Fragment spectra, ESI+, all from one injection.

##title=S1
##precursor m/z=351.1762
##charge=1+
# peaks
(128.1071,15) [C7H14NO+];
(132.1020,11) [C6H14NO2+];
(142.0864,2);
(143.1180,13) [C7H15N2O+];
(154.0500,2);
(167.1181,3);
(171.1129,2);
(185.1287,14) [C9H17N2O2+];
(189.1235,22) [C8H17N2O3+];
(210.1127,3);
(213.1235,3);
(221.1288,10) [C12H17N2O2+];
(231.1342,33) [C10H19N2O4+];
(232.1378,3);
(255.1343,2);
(267.1342,100) [C13H19N2O4+ (loss of CH8O4)];
(268.1378,10);
(297.1448,9) [C14H21N2O5+ (loss of 3 H2O)];
(315.1553,12) [C14H23N2O6+ (loss of 2 H2O)]
//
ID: Likely formula C14H26N2O8 ([M+H]+, ion C14H27N2O8+). It comes off at 0.7 min.

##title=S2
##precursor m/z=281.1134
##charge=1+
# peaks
(103.0540,2) [C8H7+];
(110.0715,2);
(120.0809,67);
(121.0842,4);
(129.1024,2);
(130.0652,2) [C9H8N+];
(131.0492,3) [C9H7O+];
(136.0758,14);
(149.0599,3) [C9H9O2+];
(165.0549,2);
(166.0864,100) [C9H12NO2+];
(167.0897,6);
(172.0760,3) [C11H10NO+];
(175.0868,25) [C10H11N2O+];
(182.0814,4);
(189.1022,2) [C11H13N2O+ (loss of C2H4O4)];
(190.0863,4) [C11H12NO2+ (loss of C2H5NO3)];
(193.9298,2);
(200.0707,41) [C12H10NO2+ (loss of CH7NO3)];
(201.0741,3);
(217.0974,10) [C12H13N2O2+ (loss of CH2O2 + H2O)];
(218.0814,5) [C12H12NO3+ (loss of CH5NO2)];
(221.0923,24) [C11H13N2O3+ (loss of C2H4O2)];
(228.0654,4) [C13H10NO3+ (loss of 2 H2O + NH3)];
(235.1080,44) [C12H15N2O3+ (loss of CH2O2)];
(236.1117,4);
(245.0924,6) [C13H13N2O3+ (loss of 2 H2O)];
(246.0764,29) [C13H12NO4+ (loss of H2O + NH3)];
(247.0800,3);
(262.1289,4);
(263.1030,6) [C13H15N2O4+ (loss of H2O)];
(281.1133,9) [precursor]
//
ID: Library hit: Asp-Phe; C13H16N2O5; [M+H]+; NC(CC(=O)O)C(O)=NC(Cc1ccccc1)C(=O)O. Belongs to Organic acids and derivatives / Carboxylic acids and derivatives. It comes off at 1.0 min.

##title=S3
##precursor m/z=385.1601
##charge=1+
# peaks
(110.0713,3);
(120.0809,16);
(129.1024,3);
(154.0500,16) [C7H8NO3+];
(156.0769,3);
(175.1191,7);
(198.0915,7) [C13H12NO+];
(210.1237,2);
(223.1080,14) [C11H15N2O3+];
(229.1552,2);
(233.0927,3);
(246.1129,2);
(252.0731,8);
(253.0772,3);
(264.1232,3);
(272.1720,40);
(286.1514,6);
(301.1187,100) [C16H17N2O4+ (loss of CH8O4)];
(302.1220,13);
(313.1185,5) [C17H17N2O4+ (loss of H8O4)];
(316.6691,2);
(331.1292,24) [C17H19N2O5+ (loss of 3 H2O)];
(332.1326,3);
(340.1867,2);
(349.1398,24) [C17H21N2O6+ (loss of 2 H2O)];
(350.1432,4);
(367.1502,6) [C17H23N2O7+ (loss of H2O)]
//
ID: Likely formula C17H24N2O8 ([M+H]+, ion C17H25N2O8+). Class: Carboxylic acids and derivatives. It comes off at 0.7 min.
Candidates for C17H24N2O8 [M+H]+, with the chance of each: O=C(CNCC(=O)C(O)C(O)C(O)CO)NC(Cc1ccccc1)C(=O)O (in silico) (0.11) | not listed (0.89)

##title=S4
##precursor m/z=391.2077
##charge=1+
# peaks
(116.0707,10) [C5H10NO2+];
(164.1072,4);
(212.1283,3);
(229.1549,20) [C11H21N2O3+];
(230.1389,24) [C11H20NO4+];
(242.1025,3);
(248.1495,3);
(307.1655,100) [C16H23N2O4+ (loss of CH8O4)];
(308.1689,12);
(337.1761,10) [C17H25N2O5+ (loss of 3 H2O)];
(355.1867,92) [C17H27N2O6+ (loss of 2 H2O)];
(356.1901,13);
(373.1973,20) [C17H29N2O7+ (loss of H2O)];
(374.2008,3);
(391.2078,4) [precursor]
//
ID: Likely formula C17H30N2O8 ([M+H]+, ion C17H31N2O8+). Class: Carboxylic acids and derivatives. It comes off at 1.0 min.
Candidates for C17H30N2O8 [M+H]+, with the chance of each: CC(C)CC(NCC(=O)C(O)C(O)C(O)CO)C(=O)N1CCCC1C(=O)O (in silico) (0.15) | not listed (0.85)

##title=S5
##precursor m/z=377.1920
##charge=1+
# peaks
(116.0707,5) [C5H10NO2+];
(150.0915,3);
(196.0970,2);
(215.1393,12) [C10H19N2O3+];
(216.1234,10) [C10H18NO4+];
(293.1499,58) [C15H21N2O4+ (loss of CH8O4)];
(294.1533,6);
(311.1606,4);
(323.1605,7) [C16H23N2O5+ (loss of 3 H2O)];
(341.1712,100) [C16H25N2O6+ (loss of 2 H2O)];
(342.1745,12);
(359.1817,13) [C16H27N2O7+ (loss of H2O)];
(377.1924,3) [precursor]
//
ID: Likely formula C16H28N2O8 ([M+H]+, ion C16H29N2O8+). Class: Carboxylic acids and derivatives. It comes off at 0.7 min.
Candidates for C16H28N2O8 [M+H]+, with the chance of each: CC(C)C(NCC(=O)C(O)C(O)C(O)CO)C(=O)N1CCCC1C(=O)O (in silico) (0.12) | not listed (0.88)

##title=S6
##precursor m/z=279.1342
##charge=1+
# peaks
(110.0714,4);
(114.0551,5) [C5H8NO2+];
(116.0707,100) [C5H10NO2+];
(117.0740,3);
(118.0653,4);
(118.0865,4) [C5H12NO2+];
(119.0492,2);
(120.0809,12);
(121.0649,2);
(127.0392,2);
(129.1023,6);
(130.0864,4) [C6H12NO2+];
(132.0656,11) [C5H10NO3+];
(136.0758,90) [C8H10NO+];
(137.0791,4);
(140.0707,13) [C7H10NO2+];
(147.0443,5) [C9H7O2+];
(164.0708,9) [C9H10NO2+];
(166.0535,2);
(174.0551,6) [C10H8NO2+];
(175.1187,3);
(182.0813,6) [C9H12NO3+ (loss of C5H7NO)];
(186.0762,2);
(215.1395,5);
(216.1234,11);
(233.0921,5) [C12H13N2O3+ (loss of C2H6O)];
(233.1292,6) [C13H17N2O2+ (loss of CH2O2)];
(234.1337,5);
(244.1182,17);
(252.0868,5);
(260.1133,8);
(261.0876,9);
(261.1165,3);
(262.1080,6) [C14H16NO4+ (loss of NH3)];
(262.1288,35);
(279.1342,81) [precursor]
//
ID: Likely formula C14H18N2O4 ([M+H]+, ion C14H19N2O4+). Class: Carboxylic acids and derivatives. It comes off at 0.7 min.
Candidates for C14H18N2O4 [M+H]+, with the chance of each: tyrosyl-proline, NC(Cc1ccc(O)cc1)C(=O)N1CCCC1C(=O)O (0.11) | not listed (0.89)

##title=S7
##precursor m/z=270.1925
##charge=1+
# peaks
(110.0714,2);
(130.0500,1);
(156.0657,5);
(156.0762,1);
(182.1654,2);
(183.1494,4) [C10H19N2O+ (loss of C2H5N3O)];
(210.1603,2);
(211.1443,43) [C11H19N2O2+ (loss of CH5N3)];
(212.1478,3);
(224.0556,5);
(225.1709,1);
(229.1549,7);
(252.0691,2);
(253.1661,14) [C12H21N4O2+ (loss of NH3)];
(254.1699,1);
(270.1927,100) [precursor]
//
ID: Likely formula C12H23N5O2 ([M+H]+, ion C12H24N5O2+). Class: Carboxylic acids and derivatives. It comes off at 0.7 min.
Candidates for C12H23N5O2 [M+H]+, with the chance of each: cyclo(L-Leu-Arg), CC(C)CC1NC(=O)C(CCCNC(=N)N)NC1=O (0.43) | CCC(C)C1NC(=O)C(CCCNC(=N)N)NC1=O (in silico) (0.04) | not listed (0.53)

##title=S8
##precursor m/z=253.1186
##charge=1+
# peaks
(120.0809,39);
(162.0916,3) [C10H12NO+ (loss of C2H5NO3)];
(166.0864,100) [C9H12NO2+ (loss of C3H5NO2)];
(167.0897,7);
(207.1130,31) [C11H15N2O2+ (loss of CH2O2)];
(208.1166,3);
(235.1081,7) [C12H15N2O3+ (loss of H2O)];
(253.1185,15) [precursor]
//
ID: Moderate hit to Ser-phe, NC(CO)C(=O)NC(Cc1ccccc1)C(=O)O; C12H16N2O4 as [M+H]+. The formula is firmer than the structure. Belongs to Organic acids and derivatives / Carboxylic acids and derivatives. It comes off at 0.8 min.

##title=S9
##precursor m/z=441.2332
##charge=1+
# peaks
(110.0714,4) [C5H8N3+];
(116.0707,5) [C5H10NO2+];
(136.0759,2);
(156.0770,2);
(166.0532,2);
(169.1337,10) [C9H17N2O+];
(178.0864,7) [C10H12NO2+];
(189.0760,8) [C8H13O5+];
(197.1286,6) [C10H17N2O2+];
(215.1395,3);
(245.1135,100) [C10H17N2O5+];
(246.1170,6);
(261.0902,2);
(279.1347,7) [C14H19N2O4+];
(286.1288,8) [C13H20NO6+];
(321.1447,8) [C16H21N2O5+];
(323.1604,2);
(349.1511,5);
(357.1451,17);
(358.1472,3);
(387.1569,3);
(405.1661,42);
(406.1695,7);
(423.1884,8)
//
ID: Likely formula C20H32N4O7 ([M+H]+, ion C20H33N4O7+). Class: Polypeptides. It comes off at 0.7 min.
Candidates for C20H32N4O7 [M+H]+, with the chance of each: CC(C)C(NC(=O)C1CCCN1)C(=O)N1CCCC1C(=O)NC(CCC(=O)O)C(=O)O (in silico) (0.14) | not listed (0.86)

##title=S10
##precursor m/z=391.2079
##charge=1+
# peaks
(196.0970,2);
(214.1076,3);
(229.1550,13) [C11H21N2O3+];
(307.1656,4);
(337.1761,2);
(355.1868,100) [C17H27N2O6+ (loss of 2 H2O)];
(356.1901,14);
(373.1974,10) [C17H29N2O7+ (loss of H2O)]
//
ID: Likely formula C17H30N2O8 ([M+H]+, ion C17H31N2O8+). Class: Carboxylic acids and derivatives. It comes off at 0.6 min.
Candidates for C17H30N2O8 [M+H]+, with the chance of each: CC(C)CC(NC(=O)C1CCCN1CC(=O)C(O)C(O)C(O)CO)C(=O)O (in silico) (0.11) | CCC(C)C(NC(=O)C1CCCN1CC(=O)C(O)C(O)C(O)CO)C(=O)O (in silico) (0.03) | not listed (0.86)

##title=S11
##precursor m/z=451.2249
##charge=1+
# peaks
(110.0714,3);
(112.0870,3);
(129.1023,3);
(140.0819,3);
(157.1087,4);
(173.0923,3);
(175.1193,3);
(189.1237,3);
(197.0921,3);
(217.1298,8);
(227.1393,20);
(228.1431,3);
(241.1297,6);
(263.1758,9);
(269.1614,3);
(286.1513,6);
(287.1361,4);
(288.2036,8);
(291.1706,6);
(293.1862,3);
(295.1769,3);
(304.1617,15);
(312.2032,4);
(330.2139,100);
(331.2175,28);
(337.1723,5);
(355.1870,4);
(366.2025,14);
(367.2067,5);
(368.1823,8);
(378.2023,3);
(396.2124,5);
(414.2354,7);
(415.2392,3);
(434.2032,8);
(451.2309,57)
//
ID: No confident match or formula. It comes off at 0.6 min.

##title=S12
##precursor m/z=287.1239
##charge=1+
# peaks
(102.0551,7) [C4H8NO2+];
(112.1122,9) [C7H14N+];
(113.0234,19) [C5H5O3+];
(114.0551,7) [C5H8NO2+];
(116.0707,22) [C5H10NO2+];
(124.0394,8) [C6H6NO2+];
(128.0707,100) [C6H10NO2+];
(129.1023,12);
(130.0500,75) [C5H8NO3+];
(130.0864,60) [C6H12NO2+];
(134.0601,10) [C8H8NO+];
(148.0605,24) [C5H10NO4+];
(156.0657,69) [C7H10NO3+];
(158.0449,9) [C6H8NO4+];
(169.1337,7) [C9H17N2O+];
(174.0763,10) [C7H12NO4+];
(175.1192,16);
(178.0500,7) [C9H8NO3+];
(179.1181,12) [C10H15N2O+];
(180.0657,28) [C9H10NO3+];
(180.1021,27) [C10H14NO2+];
(182.1177,8) [C10H16NO2+];
(183.1130,9) [C9H15N2O2+];
(183.1494,14);
(185.1651,10);
(196.0607,9) [C9H10NO4+ (loss of C3H9NO2)];
(197.1286,9) [C10H17N2O2+ (loss of C2H2O4)];
(198.1126,8) [C10H16NO3+ (loss of C2H3NO3)];
(206.0450,9) [C10H8NO4+ (loss of C2H11NO2)];
(224.0556,85) [C10H10NO5+ (loss of C2H9NO)];
(224.0919,16) [C11H14NO4+ (loss of CH5NO2)];
(225.1236,15) [C11H17N2O3+ (loss of CH2O3)];
(242.0662,19) [C10H12NO6+ (loss of C2H7N)];
(243.1342,71) [C11H19N2O4+ (loss of CO2)];
(271.1768,10);
(287.1241,17) [precursor]
//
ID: Composition C12H19N2O6+; not identified further. Class: Carboxylic acids and derivatives. It comes off at 0.7 min.

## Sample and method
Organism or sample type: Filimonas sp. YR581
MS platform: Q Exactive
Strain: Filimonas sp. YR581
Material: culture supernatant
Method: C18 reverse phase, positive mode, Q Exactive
Extract: methanol-water (1:1)
Medium: R2A
Project: Populus trees 153 microbial isolates
MassIVE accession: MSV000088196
